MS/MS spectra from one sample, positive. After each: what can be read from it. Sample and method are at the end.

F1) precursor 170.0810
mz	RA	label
134.060	0.263	C8H8NO+ (loss of 2 H2O)
152.071	1.000	C8H10NO2+ (loss of H2O)
153.074	0.051
170.081	0.192	precursor
Interpretation: pyridoxine, Cc1ncc(CO)c(CO)c1O; C8H11NO3, [M+H]+. No standard was run. Likely class: Pyridines and derivatives. RT 0.3 min.
Chance of each structure for C8H11NO3 [M+H]+: pyridoxine, Cc1ncc(CO)c(CO)c1O: 90% | something else: 10%

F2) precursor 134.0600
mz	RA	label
53.039	0.035	C4H5+ (loss of C4H3NO)
65.039	0.008	C5H5+ (loss of C3H3NO)
74.024	0.021
79.054	0.121	C6H7+ (loss of C2HNO)
86.096	0.007
87.100	0.031
88.039	0.007
90.055	0.007
91.058	0.019
95.049	0.017	C6H7O+ (loss of C2HN)
97.065	0.007
102.091	0.107
105.070	0.006
106.065	0.100	C7H8N+ (loss of CO)
107.049	0.036	C7H7O+ (loss of HCN)
111.029	0.006
112.022	0.014
123.079	0.028
134.060	1.000	precursor
Interpretation: Composition C8H8NO+; not identified further. May be an in-source fragment. RT 0.4 min.

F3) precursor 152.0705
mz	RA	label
79.054	0.021
96.081	0.024
124.076	0.082	C7H10NO+ (loss of CO)
134.060	1.000	C8H8NO+ (loss of H2O)
135.063	0.046
152.071	0.277	precursor
Interpretation: Composition C8H10NO2+; not identified further. RT 0.4 min.

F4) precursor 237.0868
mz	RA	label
65.094	0.045
94.065	0.364	C6H8N+
99.008	0.076	C4H3O3+
118.065	0.187	C8H8N+
120.045	0.083	C7H6NO+ from *c1ccccc1NC=O
125.916	0.045
136.076	1.000	C8H10NO+
141.018	0.085
146.060	0.863	C9H8NO+ (loss of C2H5NO3)
150.055	0.297	C8H8NO2+ from *C(=O)c1ccccc1NC=O
154.942	0.075
164.071	0.191	C9H10NO2+ from *CC(=O)c1ccccc1NC=O
172.953	0.076
174.055	0.827	C10H8NO2+ (loss of CH5NO2)
182.824	0.055
192.066	0.681	C10H10NO3+ (loss of CH3NO)
202.049	0.197	C11H8NO3+ (loss of H2O + NH3)
213.941	0.200
220.061	0.210	C11H10NO4+ (loss of NH3)
Interpretation: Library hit: Formylkynurenine; C11H12N2O4; [M+H]+; NC(CC(=O)c1ccccc1NC=O)C(=O)O. Stereochemistry is not determined. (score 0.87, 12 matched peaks). RT 0.5 min.

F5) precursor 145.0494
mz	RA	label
53.039	0.029	C4H5+ (loss of C2H4O4)
55.018	0.087	C3H3O+ (loss of C3H6O3)
57.034	0.132	C3H5O+ (loss of C3H4O3)
60.045	0.052
61.029	0.037	C2H5O2+ (loss of C4H4O2)
69.034	0.378	C4H5O+ (loss of C2H4O3)
71.049	0.107	C4H7O+ (loss of C2H2O3)
73.029	0.035	C3H5O2+ (loss of C3H4O2)
81.034	0.144	C5H5O+ (loss of CH2O2 + H2O)
84.960	0.036
85.028	1.000	C4H5O2+ (loss of C2H4O2)
86.032	0.040
87.008	0.138
97.028	0.246	C5H5O2+ (loss of CH4O2)
99.044	0.447	C5H7O2+ (loss of CH2O2)
109.028	0.045
121.966	0.081
122.019	0.076
126.055	0.033
127.039	0.261	C6H7O3+ (loss of H2O)
145.050	0.393	precursor
Interpretation: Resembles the [M+H-H2O]+ spectrum of Monomethyl glutaric acid (COC(=O)CCCC(=O)O, m/z 129.0546); the precursor differs by +O. (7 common, 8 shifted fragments) Ion formula C6H9O4+. Likely change: an extra oxygen (hydroxylated or oxidized form). Treat the relationship as a lead only. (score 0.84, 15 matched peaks). RT 0.7 min.

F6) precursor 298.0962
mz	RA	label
61.011	0.109	C2H5S+
75.027	0.041	C3H7S+
97.028	0.061	C5H5O2+
136.062	1.000	C5H6N5+ protonated adenine
137.066	0.021
145.032	0.063	C6H9O2S+
163.042	0.035	C6H11O3S+ from *C1OC(CSC)C(O)C1O
298.096	0.100	precursor
Interpretation: [M+H]+ of 5'-methylthioadenosine (C11H15N5O3S); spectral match. CSCC1OC(n2cnc3c(N)ncnc32)C(O)C1O. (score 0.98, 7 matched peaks). RT 0.9 min.

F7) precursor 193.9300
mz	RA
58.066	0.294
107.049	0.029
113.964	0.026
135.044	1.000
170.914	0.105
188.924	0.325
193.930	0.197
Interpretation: No annotation. RT 1.2 min.

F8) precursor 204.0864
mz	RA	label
60.045	0.115	C2H6NO+
68.050	0.117	C4H6N+
84.044	0.478	C4H6NO+
85.028	0.426	C4H5O2+
96.044	0.738	C5H6NO+
97.028	0.812	C5H5O2+
109.028	0.077	C6H5O2+ (loss of C2H9NO3)
110.060	0.144	C6H8NO+ (loss of C2H6O4)
114.055	1.000	C5H8NO2+ (loss of C3H6O3)
126.055	0.388	C6H8NO2+ (loss of C2H6O3)
127.038	0.070	C6H7O3+ (loss of C2H7NO2)
138.055	0.148	C7H8NO2+ (loss of CH6O3)
144.066	0.076	C6H10NO3+ (loss of C2H4O2)
145.050	0.071	C6H9O4+ (loss of C2H5NO)
204.086	0.826	precursor
Interpretation: Level 3: related to the [M+H-H2O]+ ion of Glucosamine, NC1C(O)OC(CO)C(O)C1O, with +C2H2O (+42.0106 Da). (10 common, 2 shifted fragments) That gives C8H14NO5+. The formula is firmer than the structure. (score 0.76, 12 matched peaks). RT 1.3 min.

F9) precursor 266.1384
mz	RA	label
80.885	0.040
84.960	0.072
85.028	1.000	C4H5O2+
122.071	0.102
172.111	0.046
177.054	0.240	C10H9O3+ (loss of C4H11NO)
207.065	0.192	C11H11O4+ (loss of C3H9N)
248.899	0.061
266.138	0.235	precursor
Interpretation: Composition C14H20NO4+; not identified further. RT 2.0 min.

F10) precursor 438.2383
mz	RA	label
50.974	0.058
72.081	1.000	C4H10N+
112.112	0.070	C7H14N+
138.055	0.468	C7H8NO2+
147.044	0.150	C9H7O2+
155.081	0.092	C7H11N2O2+
159.174	0.063	C10H23O+
203.118	0.268	C12H15N2O+
209.127	0.141
275.174	0.090
367.168	0.094
421.213	0.117	C25H29N2O4+ (loss of NH3)
438.236	0.534	precursor
Interpretation: Best ion formula, uncertain: C25H32N3O4+. RT 2.1 min.
Chance of each structure for C25H31N3O4 [M+H]+: NCCCCNCCCN(C(=O)C=Cc1ccc(O)cc1)C(=O)C=Cc1ccc(O)cc1: 13% | Dicoumaroyl Spermidine, O=C(C=Cc1ccc(O)cc1)NCCCCNCCCNC(=O)C=Cc1ccc(O)cc1: 4% | something else: 83%

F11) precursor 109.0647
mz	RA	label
53.039	0.293	C4H5+ (loss of C3H4O)
79.054	0.491	C6H7+ (loss of CH2O)
81.034	0.751	C5H5O+ (loss of C2H4)
81.070	1.000	C6H9+ (loss of CO)
82.037	0.030
82.073	0.032
87.004	0.163
109.065	0.131	precursor
Interpretation: C7H9O+; most likely C7H8O as [M+H]+. No structure assigned. RT 2.4 min.
Chance of each structure for C7H8O [M+H]+: 2-Allylfuran, C=CCc1ccco1: 6% | 3-prop-2-enylfuran, C=CCc1ccoc1: 4% | something else: 90%

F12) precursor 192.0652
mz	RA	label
133.065	0.130	C9H9O+ (loss of CHNO2)
146.060	1.000	C9H8NO+ (loss of CH2O2)
147.064	0.046
174.055	0.034
Interpretation: C10H10NO3+; most likely C10H9NO3 as [M+H]+. No structure assigned. RT 2.4 min.
Chance of each structure for C10H9NO3 [M+H]+: (2-oxo-2,3-dihydro-1H-indol-3-yl)acetic acid, O=C(O)CC1C(O)=Nc2ccccc21: 22% | 3-oxo-2,4-dihydro-1H-quinoline-2-carboxylic acid, O=C(O)C1Nc2ccccc2CC1=O: 6% | 2-oxo-1,2,3,4-tetrahydroquinoline-4-carboxylic acid, O=C(O)C1CC(O)=Nc2ccccc21: 3% | 5-hydroxyindole-3-acetic acid, O=C(O)Cc1c[nH]c2ccc(O)cc12: 3% | something else: 66%

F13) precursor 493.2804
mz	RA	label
84.081	0.214	C5H10N+
98.096	0.365	C6H12N+
100.076	0.259	C5H10NO+
110.096	0.060	C7H12N+
112.112	0.140	C7H14N+
113.071	0.020	C5H9N2O+
119.049	0.053	C8H7O+
129.139	0.088	C7H17N2+
145.028	0.023	C9H5O2+
155.118	0.286	C8H15N2O+
169.134	0.154	C9H17N2O+
171.149	0.048	C9H19N2O+
200.176	0.024	C10H22N3O+
212.175	0.018	C11H22N3O+
214.191	0.153	C11H24N3O+
229.202	0.094	C11H25N4O+
251.070	0.368	C16H11O3+
253.086	0.058	C16H13O3+
265.085	0.293	C17H13O3+
291.064	0.067	C16H9N3O3+•
322.143	0.082	C20H20NO3+
348.122	0.124
350.138	0.018	C21H20NO4+
419.198	0.020
422.208	0.022	C24H28N3O4+ (loss of C4H9N)
475.269	0.021
476.255	0.057	C28H34N3O4+ (loss of NH3)
493.281	1.000	precursor
Interpretation: C28H37N4O4+; most likely C28H36N4O4 as [M+H]+. No structure assigned. RT 2.4 min.
Chance of each structure for C28H36N4O4 [M+H]+: O=C1C2c3cc(ccc3OC2c2ccc(O)cc2)C2CC(O)=NCCCN1CCCCNCCCN2: 28% | O=C1CC2NCCCNCCCCN(CCCN1)C(=O)C=Cc1ccc(O)c(c1)Oc1ccc2cc1: 17% | O=C1CC2NCCCCNCCCN(CCCN1)C(=O)C1c3cc2ccc3OC1c1ccc(O)cc1: 5% | O=C1CC2NCCCNCCCCN(CCCN1)C(=O)C1c3c(cccc32)OC1c1ccc(O)cc1: 4% | something else: 46%

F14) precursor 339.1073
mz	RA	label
69.034	0.068	C4H5O+
70.994	0.059
97.028	0.090	C5H5O2+
99.044	0.076	C5H7O2+
117.886	0.061
117.985	0.055
127.039	0.373	C6H7O3+
145.028	0.325	C9H5O2+
177.054	1.000	C10H9O3+
217.231	0.070
320.014	0.104
Interpretation: Composition C16H19O8+; not identified further. RT 2.5 min.

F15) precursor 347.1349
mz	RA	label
70.903	0.036
87.044	0.852	C4H7O2+
243.088	0.079	C12H11N4O2+
315.109	0.438	C15H15N4O4+ (loss of CH4O)
329.124	1.000	C16H17N4O4+ (loss of H2O)
Interpretation: C16H19N4O5+; most likely C16H18N4O5 as [M+H]+. No structure assigned. RT 2.9 min.

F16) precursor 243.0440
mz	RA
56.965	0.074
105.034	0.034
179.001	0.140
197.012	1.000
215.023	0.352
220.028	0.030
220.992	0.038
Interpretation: Unknown. RT 3.0 min.

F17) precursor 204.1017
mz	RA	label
60.045	0.019
68.050	0.020
84.045	0.051	C4H6NO+
85.029	0.029
96.044	0.139	C5H6NO+
97.028	0.091	C5H5O2+
114.055	0.083	C5H8NO2+ (loss of C7H6)
126.055	0.055	C6H8NO2+ (loss of C6H6)
127.039	0.021
139.982	0.028
147.044	0.915	C9H7O2+ (loss of C3H7N)
148.048	0.027
204.102	1.000	precursor
Interpretation: Composition C12H14NO2+; not identified further. RT 3.0 min.

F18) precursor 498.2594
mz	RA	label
72.081	0.072
145.028	0.284	C9H5O2+
146.141	0.042
177.054	1.000	C10H9O3+ feruloyl acylium
234.113	0.554	C13H16NO3+ from *CCCNC(=O)C=Cc1ccc(O)c(OC)c1
305.186	0.064	C17H25N2O3+
322.213	0.410	C17H28N3O3+
498.260	0.295	precursor
Interpretation: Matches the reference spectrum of Di-feruloyl-spermidine. Formula C27H35N3O6, ion [M+H]+, structure COc1cc(C=CC(=O)NCCCCNCCCNC(=O)C=Cc2ccc(O)c(OC)c2)ccc1O. No standard was run, so an isomer is possible. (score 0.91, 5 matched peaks). RT 3.1 min.

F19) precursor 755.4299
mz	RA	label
51.022	0.049	C4H3+
70.065	1.000	C4H8N+
84.955	0.058
101.071	0.068	C4H9N2O+
115.087	0.428	C5H11N2O+
188.081	0.081	C10H10N3O+
198.125	0.108
222.072	0.065	C6H12N3O6+
226.119	0.603	C10H16N3O3+
355.162	0.416
Interpretation: Composition C34H59N8O11+; not identified further. RT 3.2 min.

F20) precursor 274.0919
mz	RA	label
60.045	0.298	C2H6NO+
96.044	0.077	C5H6NO+
103.039	0.048	C4H7O3+
110.060	0.088	C6H8NO+
120.044	0.074	C7H6NO+
121.028	1.000	C7H5O2+
134.926	0.058
149.914	0.049
150.055	0.092	C8H8NO2+
151.039	0.242	C8H7O3+
154.050	0.067	C7H8NO3+
166.050	0.052	C8H8NO3+
167.034	0.465	C8H7O4+
178.050	0.105	C9H8NO3+ (loss of C2H8O4)
179.034	0.176	C9H7O4+ (loss of C2H9NO3)
184.062	0.062
196.060	0.067	C9H10NO4+ (loss of C2H6O3)
197.045	0.284	C9H9O5+ (loss of C2H7NO2)
214.070	0.080	C9H12NO5+ (loss of C2H4O2)
215.055	0.049	C9H11O6+ (loss of C2H5NO)
232.928	0.077
274.092	0.205	precursor
Interpretation: Composition C11H16NO7+; not identified further. Likely class: Organooxygen compounds. RT 3.6 min.

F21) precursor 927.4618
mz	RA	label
70.066	1.000	C4H8N+
71.069	0.033
84.045	0.038
86.097	0.183	C5H12N+
101.071	0.048	C4H9N2O+
136.076	0.123	C8H10NO+
230.129	0.070	C13H16N3O+
231.113	0.148	C13H15N2O2+
233.128	0.316	C13H17N2O2+
248.139	0.138	C13H18N3O2+
258.124	0.048	C14H16N3O2+
261.124	0.065	C14H17N2O3+
276.134	0.071	C14H18N3O3+
278.863	0.036
279.134	0.963	C14H19N2O4+
280.135	0.043
326.186	0.038
389.219	0.157
438.189	0.038
450.169	0.039
607.293	0.041
919.511	0.049
Interpretation: C48H63N8O11+; most likely C48H62N8O11 as [M+H]+. No structure assigned. RT 3.6 min.

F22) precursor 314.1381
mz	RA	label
121.065	0.282	C8H9O+
145.028	0.298	C9H5O2+
156.077	0.057
158.007	0.047
177.055	1.000	C10H9O3+
178.059	0.033
314.137	0.211	precursor
Interpretation: Composition C18H20NO4+; not identified further. RT 3.7 min.

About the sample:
Acquired on: Q Exactive
Preparation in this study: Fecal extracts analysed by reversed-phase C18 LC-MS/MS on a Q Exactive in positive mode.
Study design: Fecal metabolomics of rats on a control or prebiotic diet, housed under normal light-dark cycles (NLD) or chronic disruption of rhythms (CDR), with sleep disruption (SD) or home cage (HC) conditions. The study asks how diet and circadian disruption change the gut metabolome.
Sample: run type: medium control
Study: ONR Primary - Rat - fecal
Accession: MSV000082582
